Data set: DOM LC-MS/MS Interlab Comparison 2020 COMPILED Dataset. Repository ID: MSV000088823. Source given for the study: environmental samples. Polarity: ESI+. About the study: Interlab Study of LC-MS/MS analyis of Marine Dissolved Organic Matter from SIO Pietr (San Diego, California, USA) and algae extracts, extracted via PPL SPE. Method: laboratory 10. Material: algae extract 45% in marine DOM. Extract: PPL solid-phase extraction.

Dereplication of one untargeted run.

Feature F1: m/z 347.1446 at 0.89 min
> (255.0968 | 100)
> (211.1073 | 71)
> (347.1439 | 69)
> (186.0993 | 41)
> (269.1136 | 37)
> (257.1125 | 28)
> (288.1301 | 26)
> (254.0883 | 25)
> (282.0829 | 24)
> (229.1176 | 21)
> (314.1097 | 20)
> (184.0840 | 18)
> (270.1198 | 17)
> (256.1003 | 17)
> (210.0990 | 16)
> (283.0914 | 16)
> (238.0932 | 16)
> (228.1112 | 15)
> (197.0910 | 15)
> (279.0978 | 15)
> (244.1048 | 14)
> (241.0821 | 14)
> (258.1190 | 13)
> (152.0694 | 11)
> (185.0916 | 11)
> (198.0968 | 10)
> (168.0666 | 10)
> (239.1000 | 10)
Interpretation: Ion C14H23N2O8+, likely [M+H]+ of C14H22N2O8; structure open.
Assigned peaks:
347.1439 = C14H23N2O8+ precursor
314.1097 = C13H18N2O7+•
279.0978 = C13H15N2O5+
269.1136 = C12H17N2O5+
258.1190 = C8H20NO8+
257.1125 = C11H17N2O5+
255.0968 = C11H15N2O5+
254.0883 = C8H16NO8+
244.1048 = C10H16N2O5+•
241.0821 = C10H13N2O5+
238.0932 = C8H16NO7+
229.1176 = C10H17N2O4+
228.1112 = C10H16N2O4+•
211.1073 = C10H15N2O3+
198.0968 = C6H16NO6+
185.0916 = C8H13N2O3+
184.0840 = C8H12N2O3+•
168.0666 = C8H10NO3+

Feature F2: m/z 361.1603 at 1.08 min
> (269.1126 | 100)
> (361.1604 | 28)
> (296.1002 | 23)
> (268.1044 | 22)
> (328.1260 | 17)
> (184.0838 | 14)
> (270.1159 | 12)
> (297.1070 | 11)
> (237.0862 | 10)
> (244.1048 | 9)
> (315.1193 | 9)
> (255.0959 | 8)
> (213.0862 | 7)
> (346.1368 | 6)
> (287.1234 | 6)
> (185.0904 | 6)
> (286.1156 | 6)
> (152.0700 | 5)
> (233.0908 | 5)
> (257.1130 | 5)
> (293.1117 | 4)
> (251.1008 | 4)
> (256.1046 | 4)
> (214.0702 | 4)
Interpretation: Ion C15H25N2O8+, likely [M+H]+ of C15H24N2O8; structure open.
Assigned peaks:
361.1604 = C15H25N2O8+ precursor
328.1260 = C14H20N2O7+•
315.1193 = C13H19N2O7+
296.1002 = C13H16N2O6+•
287.1234 = C12H19N2O6+
269.1126 = C12H17N2O5+
268.1044 = C12H16N2O5+•
257.1130 = C11H17N2O5+
214.0702 = C9H12NO5+
213.0862 = C9H13N2O4+
184.0838 = C8H12N2O3+•
152.0700 = C8H10NO2+

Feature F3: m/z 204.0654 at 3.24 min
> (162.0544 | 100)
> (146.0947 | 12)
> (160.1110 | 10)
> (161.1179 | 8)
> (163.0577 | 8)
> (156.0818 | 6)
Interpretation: Ion C11H10NO3+, likely [M+H]+ of C11H9NO3; structure open.
Assigned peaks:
162.0544 = C9H8NO2+

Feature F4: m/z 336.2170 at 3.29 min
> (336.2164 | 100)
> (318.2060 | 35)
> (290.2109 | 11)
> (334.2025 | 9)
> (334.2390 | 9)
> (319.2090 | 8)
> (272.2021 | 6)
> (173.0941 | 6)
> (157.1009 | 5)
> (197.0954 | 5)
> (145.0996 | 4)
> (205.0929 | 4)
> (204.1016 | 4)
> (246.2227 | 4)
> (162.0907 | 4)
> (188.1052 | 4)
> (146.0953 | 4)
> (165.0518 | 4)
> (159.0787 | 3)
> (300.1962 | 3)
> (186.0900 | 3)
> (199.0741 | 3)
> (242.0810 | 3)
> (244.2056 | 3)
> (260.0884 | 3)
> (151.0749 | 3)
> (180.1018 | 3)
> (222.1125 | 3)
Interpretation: Composition C19H30NO4+; not identified further.
Assigned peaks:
336.2164 = C19H30NO4+ precursor
318.2060 = C19H28NO3+
300.1962 = C19H26NO2+
290.2109 = C18H28NO2+
272.2021 = C18H26NO+
246.2227 = C17H28N+
244.2056 = C17H26N+
222.1125 = C12H16NO3+
204.1016 = C12H14NO2+
180.1018 = C10H14NO2+
162.0907 = C10H12NO+
157.1009 = C12H13+
151.0749 = C9H11O2+

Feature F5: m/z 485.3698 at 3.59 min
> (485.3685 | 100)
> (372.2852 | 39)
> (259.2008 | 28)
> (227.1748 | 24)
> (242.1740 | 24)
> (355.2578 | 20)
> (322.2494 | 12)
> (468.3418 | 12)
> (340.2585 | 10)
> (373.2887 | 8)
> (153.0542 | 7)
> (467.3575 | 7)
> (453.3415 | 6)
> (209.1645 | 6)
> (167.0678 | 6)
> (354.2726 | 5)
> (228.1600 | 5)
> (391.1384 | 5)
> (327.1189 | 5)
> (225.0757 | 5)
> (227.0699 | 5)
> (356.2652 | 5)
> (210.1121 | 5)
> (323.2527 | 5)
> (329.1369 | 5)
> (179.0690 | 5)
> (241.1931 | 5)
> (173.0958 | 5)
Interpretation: Ion C25H49N4O5+, likely [M+H]+ of C25H48N4O5; structure open.
Structure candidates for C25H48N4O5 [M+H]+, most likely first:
COC(=O)CCCCCNC(=O)CCCCCNC(=O)CCCCCNC(=O)CCCCCN (in silico) 0.21
not listed 0.79
Assigned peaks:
485.3685 = C25H49N4O5+ precursor
468.3418 = C25H46N3O5+
467.3575 = C25H47N4O4+
372.2852 = C19H38N3O4+
355.2578 = C19H35N2O4+
340.2585 = C18H34N3O3+
322.2494 = C18H32N3O2+
259.2008 = C13H27N2O3+
228.1600 = C12H22NO3+
227.1748 = C12H23N2O2+
227.0699 = C14H11O3+
225.0757 = C11H13O5+
210.1121 = C11H16NO3+
209.1645 = C12H21N2O+
179.0690 = C8H9N3O2+•
173.0958 = C12H13O+
153.0542 = C8H9O3+

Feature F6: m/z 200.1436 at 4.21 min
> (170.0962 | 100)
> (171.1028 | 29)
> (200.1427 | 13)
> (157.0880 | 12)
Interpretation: Ion C14H18N+, likely [M+H]+ of C14H17N; structure open.
Assigned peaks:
200.1427 = C14H18N+ precursor
170.0962 = C12H12N+
157.0880 = C11H11N+•

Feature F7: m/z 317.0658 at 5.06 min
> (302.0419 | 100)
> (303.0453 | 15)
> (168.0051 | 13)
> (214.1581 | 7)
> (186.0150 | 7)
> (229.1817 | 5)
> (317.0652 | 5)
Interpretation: Composition C16H13O7+; not identified further.
Assigned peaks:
317.0652 = C16H13O7+ precursor
302.0419 = C15H10O7+•
168.0051 = C7H4O5+•

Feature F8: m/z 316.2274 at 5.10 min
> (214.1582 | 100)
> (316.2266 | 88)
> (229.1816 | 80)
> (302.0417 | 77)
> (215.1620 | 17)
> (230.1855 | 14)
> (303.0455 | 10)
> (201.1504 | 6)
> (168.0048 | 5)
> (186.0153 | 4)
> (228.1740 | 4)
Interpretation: Not annotated.

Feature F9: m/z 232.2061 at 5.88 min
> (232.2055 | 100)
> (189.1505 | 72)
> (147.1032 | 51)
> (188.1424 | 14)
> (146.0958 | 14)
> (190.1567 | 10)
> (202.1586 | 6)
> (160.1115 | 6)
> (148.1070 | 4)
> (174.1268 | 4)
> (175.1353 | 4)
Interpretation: Ion C16H26N+, likely [M+H]+ of C16H25N; structure open.
Assigned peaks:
232.2055 = C16H26N+ precursor
202.1586 = C14H20N+
189.1505 = C13H19N+•
160.1115 = C11H14N+
146.0958 = C10H12N+

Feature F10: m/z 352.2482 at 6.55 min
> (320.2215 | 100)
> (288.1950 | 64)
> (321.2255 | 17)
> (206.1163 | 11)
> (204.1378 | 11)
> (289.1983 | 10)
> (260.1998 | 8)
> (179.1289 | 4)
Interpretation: Ion C20H34NO4+, likely [M+H]+ of C20H33NO4; structure open.
Structure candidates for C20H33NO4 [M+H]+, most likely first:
CCCCCCCCCC1C(C(=O)OC)=C(C)NC(C)=C1C(=O)OC (in silico) 0.05
C=C1CCCC2(C)CC3OC(=O)C(CN(C)CC(OC)OC)C3CC12 0.04
CCCCCC(=O)C=CC1CCC(=O)N1CCCCCCC(=O)OC 0.03
not listed 0.88
Assigned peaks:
320.2215 = C19H30NO3+
288.1950 = C18H26NO2+
204.1378 = C13H18NO+
179.1289 = C8H19O4+

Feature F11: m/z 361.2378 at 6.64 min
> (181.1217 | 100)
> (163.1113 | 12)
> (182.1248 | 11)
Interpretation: Composition C22H33O4+; not identified further.
Assigned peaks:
181.1217 = C11H17O2+
163.1113 = C11H15O+

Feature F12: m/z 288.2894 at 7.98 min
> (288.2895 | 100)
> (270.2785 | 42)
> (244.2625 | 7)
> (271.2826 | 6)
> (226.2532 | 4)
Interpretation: Composition C17H38NO2+; not identified further.
Structure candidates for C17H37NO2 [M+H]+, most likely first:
1-[1-hydroxyethyl(tridecyl)amino]ethanol, CCCCCCCCCCCCCN(C(C)O)C(C)O 0.34
not listed 0.66
Assigned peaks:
288.2895 = C17H38NO2+ precursor
270.2785 = C17H36NO+
226.2532 = C15H32N+

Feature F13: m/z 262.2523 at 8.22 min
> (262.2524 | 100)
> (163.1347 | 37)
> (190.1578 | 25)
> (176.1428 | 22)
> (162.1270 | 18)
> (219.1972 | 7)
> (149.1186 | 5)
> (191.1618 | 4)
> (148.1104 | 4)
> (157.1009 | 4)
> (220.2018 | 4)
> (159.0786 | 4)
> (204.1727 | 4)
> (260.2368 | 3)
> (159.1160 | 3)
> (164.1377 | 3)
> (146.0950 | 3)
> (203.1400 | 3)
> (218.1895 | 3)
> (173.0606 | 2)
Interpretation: Ion C18H32N+, likely [M+H]+ of C18H31N; structure open.
Assigned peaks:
262.2524 = C18H32N+ precursor
218.1895 = C15H24N+
176.1428 = C12H18N+
163.1347 = C11H17N+•
162.1270 = C11H16N+

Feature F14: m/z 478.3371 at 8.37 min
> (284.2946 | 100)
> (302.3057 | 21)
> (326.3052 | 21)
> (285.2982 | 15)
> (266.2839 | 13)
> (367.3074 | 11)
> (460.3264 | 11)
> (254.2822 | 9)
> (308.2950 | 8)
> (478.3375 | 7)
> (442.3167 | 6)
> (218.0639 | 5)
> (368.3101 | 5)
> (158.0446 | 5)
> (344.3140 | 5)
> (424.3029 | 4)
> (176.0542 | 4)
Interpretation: Ion C24H48NO8+, likely [M+H]+ of C24H47NO8; structure open.
Assigned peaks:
478.3375 = C24H48NO8+ precursor
460.3264 = C24H46NO7+
442.3167 = C24H44NO6+
326.3052 = C20H40NO2+
308.2950 = C20H38NO+
302.3057 = C18H40NO2+
284.2946 = C18H38NO+
266.2839 = C18H36N+
158.0446 = C6H8NO4+

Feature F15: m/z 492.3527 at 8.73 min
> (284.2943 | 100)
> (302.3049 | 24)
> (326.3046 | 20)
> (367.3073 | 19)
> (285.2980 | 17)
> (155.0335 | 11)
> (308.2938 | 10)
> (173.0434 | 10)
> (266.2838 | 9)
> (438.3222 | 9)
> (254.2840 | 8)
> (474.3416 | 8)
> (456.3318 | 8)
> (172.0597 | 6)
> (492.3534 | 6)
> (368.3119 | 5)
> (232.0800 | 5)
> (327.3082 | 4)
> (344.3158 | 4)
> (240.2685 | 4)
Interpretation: Level 4: C25H49NO8 | [M+H]+.
Assigned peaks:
492.3534 = C25H50NO8+ precursor
474.3416 = C25H48NO7+
456.3318 = C25H46NO6+
438.3222 = C25H44NO5+
344.3158 = C20H42NO3+
326.3046 = C20H40NO2+
308.2938 = C20H38NO+
302.3049 = C18H40NO2+
284.2943 = C18H38NO+
266.2838 = C18H36N+
254.2840 = C17H36N+
240.2685 = C16H34N+
172.0597 = C7H10NO4+
155.0335 = C7H7O4+

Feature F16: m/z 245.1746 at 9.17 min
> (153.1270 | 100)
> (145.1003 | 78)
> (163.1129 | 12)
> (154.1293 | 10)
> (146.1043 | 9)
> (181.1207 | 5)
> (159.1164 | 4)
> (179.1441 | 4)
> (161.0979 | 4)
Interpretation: No confident match or formula.

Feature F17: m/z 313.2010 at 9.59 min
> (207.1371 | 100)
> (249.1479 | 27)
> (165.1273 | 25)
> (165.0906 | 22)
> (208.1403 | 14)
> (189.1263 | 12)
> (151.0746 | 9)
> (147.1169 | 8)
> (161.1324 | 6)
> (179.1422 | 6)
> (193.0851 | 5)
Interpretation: Ion C17H29O5+, likely [M+H]+ of C17H28O5; structure open.
Structure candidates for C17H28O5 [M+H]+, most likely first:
Arteether, CCOC1OC2OC3(C)CCC4C(C)CCC(C1C)C24OO3 0.36
CCOC1CC2C(C)CCC3C(C)COC4OC1(C)OOC432 0.06
not listed 0.58
Assigned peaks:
249.1479 = C15H21O3+
207.1371 = C13H19O2+
179.1422 = C12H19O+
165.1273 = C11H17O+
165.0906 = C10H13O2+
161.1324 = C12H17+
151.0746 = C9H11O2+
147.1169 = C11H15+

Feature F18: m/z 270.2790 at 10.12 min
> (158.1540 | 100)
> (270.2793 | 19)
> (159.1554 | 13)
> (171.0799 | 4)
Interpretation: Ion C17H36NO+, likely [M+H]+ of C17H35NO; structure open.
Structure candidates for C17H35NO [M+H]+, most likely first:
N-octylnonanamide, CCCCCCCCNC(=O)CCCCCCCC 0.14
N-(2-ethylhexyl)-3,5,5-trimethylhexanamide, CCCCC(CC)CNC(=O)CC(C)CC(C)(C)C 0.09
7-methyl-N-octyloctanamide, CCCCCCCCNC(=O)CCCCCC(C)C 0.06
not listed 0.71
Assigned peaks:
270.2793 = C17H36NO+ precursor
158.1540 = C9H20NO+

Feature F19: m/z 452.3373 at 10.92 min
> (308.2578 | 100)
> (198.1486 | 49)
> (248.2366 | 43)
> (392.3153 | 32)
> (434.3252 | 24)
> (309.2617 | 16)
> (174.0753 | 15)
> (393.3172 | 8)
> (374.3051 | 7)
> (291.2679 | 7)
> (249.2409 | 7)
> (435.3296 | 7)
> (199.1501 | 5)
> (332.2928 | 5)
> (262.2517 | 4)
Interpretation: Ion C26H46NO5+, likely [M+H]+ of C26H45NO5; structure open.
Assigned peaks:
434.3252 = C26H44NO4+
392.3153 = C24H42NO3+
374.3051 = C24H40NO2+
308.2578 = C19H34NO2+
291.2679 = C20H35O+
248.2366 = C17H30N+
198.1486 = C11H20NO2+
174.0753 = C7H12NO4+

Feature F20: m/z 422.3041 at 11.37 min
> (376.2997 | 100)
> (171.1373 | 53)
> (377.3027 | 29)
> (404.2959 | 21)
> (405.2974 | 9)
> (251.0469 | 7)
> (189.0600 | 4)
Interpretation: C28H40NO2+ fits the precursor and fragments; [M+H]+ of C28H39NO2. Structure not assigned.
Assigned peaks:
404.2959 = C28H38NO+
376.2997 = C27H38N+
171.1373 = C10H19O2+
